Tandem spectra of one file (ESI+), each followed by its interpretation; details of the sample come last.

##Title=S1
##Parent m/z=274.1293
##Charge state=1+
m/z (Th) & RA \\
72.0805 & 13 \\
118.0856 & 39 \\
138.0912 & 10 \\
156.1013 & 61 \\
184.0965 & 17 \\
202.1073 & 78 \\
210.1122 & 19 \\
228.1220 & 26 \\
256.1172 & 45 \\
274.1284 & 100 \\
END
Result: Likely formula C12H19NO6 ([M+H]+, ion C12H20NO6+). Class: Carboxylic acids and derivatives. (p = 0.94). RT 2.4 min.
Fragment ions: 274.1284 C12H20NO6+ precursor; 256.1172 C12H18NO5+ loss of H2O; 228.1220 C11H18NO4+ loss of CH2O2; 210.1122 C11H16NO3+ loss of CH2O2 + H2O; 202.1073 C9H16NO4+ loss of C3H4O2; 184.0965 C9H14NO3+ loss of C3H6O3; 156.1013 C8H14NO2+ loss of C4H6O4; 138.0912 C8H12NO+ loss of C4H8O5; 118.0856 C5H12NO2+ loss of C7H8O4; 72.0805 C4H10N+

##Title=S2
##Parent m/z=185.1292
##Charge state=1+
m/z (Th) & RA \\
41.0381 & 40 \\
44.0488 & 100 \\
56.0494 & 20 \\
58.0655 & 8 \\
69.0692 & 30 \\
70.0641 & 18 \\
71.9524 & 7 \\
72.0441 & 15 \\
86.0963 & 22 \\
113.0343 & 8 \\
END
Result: Likely formula C9H16N2O2 ([M+H]+, ion C9H17N2O2+). (p = 0.98). RT 2.4 min.
Ranked candidates for C9H16N2O2 [M+H]+: 3-[(2S)-Butan-2-yl]-6-methylpiperazine-2,5-dione, CCC(C)C1NC(=O)C(C)NC1=O (0.13); 3-butan-2-yl-1-methylpiperazine-2,5-dione, CCC(C)C1NC(=O)CN(C)C1=O (0.10); 5-[(2S)-butan-2-yl]-3-ethylimidazolidine-2,4-dione, CCC(C)C1NC(=O)N(CC)C1=O (0.04); something else (0.73)
Fragment ions: 113.0343 C4H5N2O2+ loss of C5H12; 86.0963 C5H12N+ loss of C4H5NO2; 72.0441 C3H6NO+ loss of C6H11NO; 70.0641 C4H8N+ loss of C5H9NO2; 69.0692 C5H9+ loss of C4H8N2O2; 58.0655 C3H8N+ loss of C6H9NO2; 56.0494 C3H6N+ loss of C6H11NO2; 44.0488 C2H6N+ loss of C7H11NO2; 41.0381 C3H5+ loss of C6H12N2O2

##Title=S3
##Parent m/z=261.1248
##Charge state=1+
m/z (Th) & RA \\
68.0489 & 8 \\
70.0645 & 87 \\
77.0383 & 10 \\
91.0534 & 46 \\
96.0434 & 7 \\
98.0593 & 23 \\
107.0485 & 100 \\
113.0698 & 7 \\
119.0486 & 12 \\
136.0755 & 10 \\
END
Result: Formula C14H16N2O3, ion [M+H]+. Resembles cyclo(tyrosyl-prolyl) (O=C1C(Cc2ccc(O)cc2)N=C(O)C2CCCN12) but not peak for peak; possibly an isomer. (Carboxylic acids and derivatives). RT 2.4 min.
Fragment ions: 136.0755 C8H10NO+ loss of C6H7NO2; 119.0486 C8H7O+ loss of C6H10N2O2; 113.0698 C5H9N2O+ loss of C9H8O2; 107.0485 C7H7O+ loss of C7H10N2O2; 98.0593 C5H8NO+ loss of C9H9NO2; 91.0534 C7H7+ loss of C7H10N2O3; 70.0645 C4H8N+ loss of C10H9NO3

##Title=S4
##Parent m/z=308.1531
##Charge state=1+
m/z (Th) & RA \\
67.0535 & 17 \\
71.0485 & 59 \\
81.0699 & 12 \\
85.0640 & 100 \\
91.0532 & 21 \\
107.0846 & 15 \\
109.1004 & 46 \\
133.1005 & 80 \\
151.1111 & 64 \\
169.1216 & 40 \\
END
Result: Composition C13H26NO5S+; not identified further. Class: Carboxylic acids and derivatives. (p = 0.98). RT 2.4 min.
Fragment ions: 169.1216 C10H17O2+ loss of C3H9NO3S; 151.1111 C10H15O+ loss of C3H11NO4S; 133.1005 C10H13+ loss of C3H13NO5S; 109.1004 C8H13+ loss of C5H13NO5S; 107.0846 C8H11+; 91.0532 C7H7+; 85.0640 C5H9O+; 81.0699 C6H9+; 71.0485 C4H7O+; 67.0535 C5H7+

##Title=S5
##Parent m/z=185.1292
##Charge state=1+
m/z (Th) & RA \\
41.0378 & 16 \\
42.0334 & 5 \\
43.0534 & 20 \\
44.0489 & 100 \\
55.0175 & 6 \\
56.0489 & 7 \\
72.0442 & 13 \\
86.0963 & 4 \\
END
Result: Likely formula C9H16N2O2 ([M+H]+, ion C9H17N2O2+). Class: Carboxylic acids and derivatives. (p = 0.98). RT 2.5 min.
Fragment ions: 86.0963 C5H12N+ loss of C4H5NO2; 72.0442 C3H6NO+ loss of C6H11NO; 56.0489 C3H6N+ loss of C6H11NO2; 55.0175 C3H3O+ loss of C6H14N2O; 44.0489 C2H6N+ loss of C7H11NO2; 43.0534 C3H7+ loss of C6H10N2O2; 42.0334 C2H4N+ loss of C7H13NO2; 41.0378 C3H5+ loss of C6H12N2O2

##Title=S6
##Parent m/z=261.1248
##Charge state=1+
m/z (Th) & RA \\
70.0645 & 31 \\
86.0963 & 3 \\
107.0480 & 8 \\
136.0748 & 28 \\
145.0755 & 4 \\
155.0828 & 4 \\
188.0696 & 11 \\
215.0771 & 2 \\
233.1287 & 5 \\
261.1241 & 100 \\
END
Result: Level 3: C14H16N2O3 | [M+H]+ | cyclo(tyrosyl-prolyl) or isomer | O=C1C(Cc2ccc(O)cc2)N=C(O)C2CCCN12. Class: Organic acids and derivatives / Carboxylic acids and derivatives. RT 2.4 min.
Fragment ions: 261.1241 C14H17N2O3+ precursor; 233.1287 C13H17N2O2+ loss of CO; 136.0748 C8H10NO+ loss of C6H7NO2; 107.0480 C7H7O+ loss of C7H10N2O2; 70.0645 C4H8N+ loss of C10H9NO3

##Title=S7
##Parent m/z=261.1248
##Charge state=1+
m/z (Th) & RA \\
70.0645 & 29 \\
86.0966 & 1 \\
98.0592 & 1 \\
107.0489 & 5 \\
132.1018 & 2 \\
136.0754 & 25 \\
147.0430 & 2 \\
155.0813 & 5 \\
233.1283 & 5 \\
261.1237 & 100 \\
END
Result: Neutral formula C14H16N2O3 ([M+H]+); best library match cyclo(tyrosyl-prolyl), SMILES c1(CC2N=C(O)C3CCCN3C2=O)ccc(O)cc1. Compound class: Organic acids and derivatives / Carboxylic acids and derivatives. RT 2.4 min.
Fragment ions: 261.1237 C14H17N2O3+ precursor; 233.1283 C13H17N2O2+ loss of CO; 155.0813 C7H11N2O2+ (piece *C1N=C(O)C2CCCN2C1=O); 147.0430 C9H7O2+ loss of C5H10N2O; 136.0754 C8H10NO+ tyrosine immonium; 107.0489 C7H7O+ hydroxybenzyl; 98.0592 C5H8NO+ loss of C9H9NO2; 70.0645 C4H8N+ pyrrolinium (proline/pyrrolidine immonium)

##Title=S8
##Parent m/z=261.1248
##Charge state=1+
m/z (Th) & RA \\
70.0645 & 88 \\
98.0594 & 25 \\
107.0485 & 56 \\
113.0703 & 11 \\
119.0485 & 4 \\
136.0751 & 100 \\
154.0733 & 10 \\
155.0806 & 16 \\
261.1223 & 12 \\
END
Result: Level 2: cyclo(tyrosyl-prolyl) | C14H16N2O3 | [M+H]+ | O=C1C(Cc2ccc(O)cc2)N=C(O)C2CCCN12. Class: Organic acids and derivatives > Carboxylic acids and derivatives. RT 2.4 min.
Fragment ions: 261.1223 C14H17N2O3+ precursor; 155.0806 C7H11N2O2+ (piece *C1N=C(O)C2CCCN2C1=O); 154.0733 C7H10N2O2+•; 136.0751 C8H10NO+ tyrosine immonium; 119.0485 C8H7O+ loss of C6H10N2O2; 113.0703 C5H9N2O+ loss of C9H8O2; 107.0485 C7H7O+ hydroxybenzyl; 98.0594 C5H8NO+ loss of C9H9NO2; 70.0645 C4H8N+ pyrrolinium (proline/pyrrolidine immonium)

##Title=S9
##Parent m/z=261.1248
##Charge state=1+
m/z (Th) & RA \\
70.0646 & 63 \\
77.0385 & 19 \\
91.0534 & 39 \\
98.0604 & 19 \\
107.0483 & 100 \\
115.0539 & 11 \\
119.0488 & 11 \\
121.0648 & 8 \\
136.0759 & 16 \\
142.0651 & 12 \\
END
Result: Tentative: cyclo(tyrosyl-prolyl) (C14H16N2O3, [M+H]+), O=C1C(Cc2ccc(O)cc2)N=C(O)C2CCCN12, or a close isomer. Belongs to Organic acids and derivatives / Carboxylic acids and derivatives. RT 2.4 min.
Fragment ions: 136.0759 C8H10NO+ loss of C6H7NO2; 121.0648 C8H9O+ loss of C6H8N2O2; 119.0488 C8H7O+ loss of C6H10N2O2; 107.0483 C7H7O+ loss of C7H10N2O2; 98.0604 C5H8NO+ loss of C9H9NO2; 91.0534 C7H7+ loss of C7H10N2O3; 77.0385 C6H5+ loss of C8H12N2O3; 70.0646 C4H8N+ loss of C10H9NO3

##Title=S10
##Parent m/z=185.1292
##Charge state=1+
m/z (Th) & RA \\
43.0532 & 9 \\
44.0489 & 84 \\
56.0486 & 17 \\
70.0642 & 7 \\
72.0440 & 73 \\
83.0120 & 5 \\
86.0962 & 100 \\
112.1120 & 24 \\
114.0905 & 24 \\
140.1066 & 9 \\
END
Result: Composition C9H17N2O2+; not identified further. Class: Carboxylic acids and derivatives. (p = 1.00). RT 2.5 min.
Fragment ions: 140.1066 C8H14NO+ loss of CH3NO; 114.0905 C6H12NO+ loss of C3H5NO; 112.1120 C7H14N+ loss of C2H3NO2; 86.0962 C5H12N+ loss of C4H5NO2; 83.0120 C4H3O2+ loss of C5H14N2; 72.0440 C3H6NO+ loss of C6H11NO; 70.0642 C4H8N+ loss of C5H9NO2; 56.0486 C3H6N+ loss of C6H11NO2; 44.0489 C2H6N+ loss of C7H11NO2; 43.0532 C3H7+ loss of C6H10N2O2

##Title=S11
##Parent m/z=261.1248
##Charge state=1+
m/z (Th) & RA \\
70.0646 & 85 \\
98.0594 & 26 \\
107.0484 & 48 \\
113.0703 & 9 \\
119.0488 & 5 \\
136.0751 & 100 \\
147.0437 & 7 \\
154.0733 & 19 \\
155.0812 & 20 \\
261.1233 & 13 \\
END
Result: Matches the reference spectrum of cyclo(tyrosyl-prolyl). Formula C14H16N2O3, ion [M+H]+, structure O=C1C(Cc2ccc(O)cc2)N=C(O)C2CCCN12. (Organic acids and derivatives / Carboxylic acids and derivatives). RT 2.4 min.
Fragment ions: 261.1233 C14H17N2O3+ precursor; 155.0812 C7H11N2O2+ (piece *C1N=C(O)C2CCCN2C1=O); 154.0733 C7H10N2O2+•; 147.0437 C9H7O2+ loss of C5H10N2O; 136.0751 C8H10NO+ tyrosine immonium; 119.0488 C8H7O+ loss of C6H10N2O2; 113.0703 C5H9N2O+ loss of C9H8O2; 107.0484 C7H7O+ hydroxybenzyl; 98.0594 C5H8NO+ loss of C9H9NO2; 70.0646 C4H8N+ pyrrolinium (proline/pyrrolidine immonium)

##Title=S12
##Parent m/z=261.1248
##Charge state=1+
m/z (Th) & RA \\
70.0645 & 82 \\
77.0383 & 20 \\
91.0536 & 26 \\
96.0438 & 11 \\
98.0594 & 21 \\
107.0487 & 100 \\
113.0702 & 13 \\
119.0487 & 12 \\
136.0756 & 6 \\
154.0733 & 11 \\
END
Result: [M+H]+ of C14H16N2O3. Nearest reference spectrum cyclo(tyrosyl-prolyl), O=C1C(Cc2ccc(O)cc2)N=C(O)C2CCCN12; the fit is partial, so an isomer is as likely. Compound class: Carboxylic acids and derivatives. RT 2.4 min.
Fragment ions: 154.0733 C7H10N2O2+•; 136.0756 C8H10NO+ loss of C6H7NO2; 119.0487 C8H7O+ loss of C6H10N2O2; 113.0702 C5H9N2O+ loss of C9H8O2; 107.0487 C7H7O+ loss of C7H10N2O2; 98.0594 C5H8NO+ loss of C9H9NO2; 91.0536 C7H7+ loss of C7H10N2O3; 70.0645 C4H8N+ loss of C10H9NO3

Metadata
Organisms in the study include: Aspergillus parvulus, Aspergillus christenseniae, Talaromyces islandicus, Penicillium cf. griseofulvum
MS platform: 6545 Q-TOF LC/MS
Study: Production of fungal quinones - problems and prospects MS data
Keywords: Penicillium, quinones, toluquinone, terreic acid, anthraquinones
